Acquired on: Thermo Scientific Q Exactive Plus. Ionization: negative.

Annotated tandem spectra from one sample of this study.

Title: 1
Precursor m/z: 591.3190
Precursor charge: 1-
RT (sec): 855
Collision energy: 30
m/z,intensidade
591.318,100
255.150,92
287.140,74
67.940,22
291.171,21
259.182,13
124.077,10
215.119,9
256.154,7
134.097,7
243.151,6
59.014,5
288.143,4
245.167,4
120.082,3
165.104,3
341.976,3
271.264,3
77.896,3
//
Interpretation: Ion C33H43N4O6-, likely [M-H]- of C33H44N4O6; structure open.
Peak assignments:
- 59.014 C2H3O2-
- 124.077 C7H10NO-
- 134.097 C9H12N-
- 215.119 C13H15N2O-
- 243.151 C15H19N2O-
- 255.150 C16H19N2O-
- 259.182 C16H23N2O-
- 287.140 C16H19N2O3-
- 291.171 C16H23N2O3-
- 591.318 precursor
Possible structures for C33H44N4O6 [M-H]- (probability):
- 28% Urobilinogen, CCC1=C(C)C(Cc2[nH]c(Cc3[nH]c(CC4NC(=O)C(C)=C4CC)c(C)c3CCC(=O)O)c(CCC(=O)O)c2C)NC1=O
- 72% other

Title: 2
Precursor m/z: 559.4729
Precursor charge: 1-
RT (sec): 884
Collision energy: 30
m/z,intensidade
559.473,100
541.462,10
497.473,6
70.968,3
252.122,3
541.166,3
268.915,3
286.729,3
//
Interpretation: The ion is C36H63O4-.
Peak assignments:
- 497.473 C35H61O- loss of CH2O3
- 541.462 C36H61O3- loss of H2O
- 559.473 precursor

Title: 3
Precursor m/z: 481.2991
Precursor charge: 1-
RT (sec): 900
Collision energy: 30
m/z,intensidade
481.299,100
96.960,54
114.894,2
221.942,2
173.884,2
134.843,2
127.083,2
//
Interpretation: Ion C27H45O5S-, likely [M-H]- of C27H46O5S; structure open.
Peak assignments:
- 96.960 HO4S-
- 481.299 precursor
Possible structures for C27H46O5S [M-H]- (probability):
- 44% larsucosterol, CC(CCCC(C)(C)O)C1CCC2C3CC=C4CC(OS(=O)(=O)O)CCC4(C)C3CCC12C
- 8% hydroxycholesterol 24-sulfate, CC(C)C(CCC(C)C1CCC2C3CC=C4CC(O)CCC4(C)C3CCC12C)OS(=O)(=O)O
- 7% hydroxycholesterol 3-sulfate, CC(C)C(O)CCC(C)C1CCC2C3CC=C4CC(OS(=O)(=O)O)CCC4(C)C3CCC12C
- 3% 26-hydroxycholesterol 3-sulfate, CC(CO)CCCC(C)C1CCC2C3CC=C4CC(OS(=O)(=O)O)CCC4(C)C3CCC12C
- 3% CC(CCCC(C)C1CCC2C3CC=C4CCCCC4(C)C3CCC12C)C(O)OS(=O)(=O)O
- 35% other

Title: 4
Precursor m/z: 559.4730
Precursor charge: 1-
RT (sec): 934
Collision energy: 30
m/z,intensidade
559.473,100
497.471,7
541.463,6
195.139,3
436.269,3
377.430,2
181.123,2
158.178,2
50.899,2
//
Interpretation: The ion is C36H63O4-.
Peak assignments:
- 181.123 C11H17O2-
- 195.139 C12H19O2-
- 497.471 C35H61O- loss of CH2O3
- 541.463 C36H61O3- loss of H2O
- 559.473 precursor
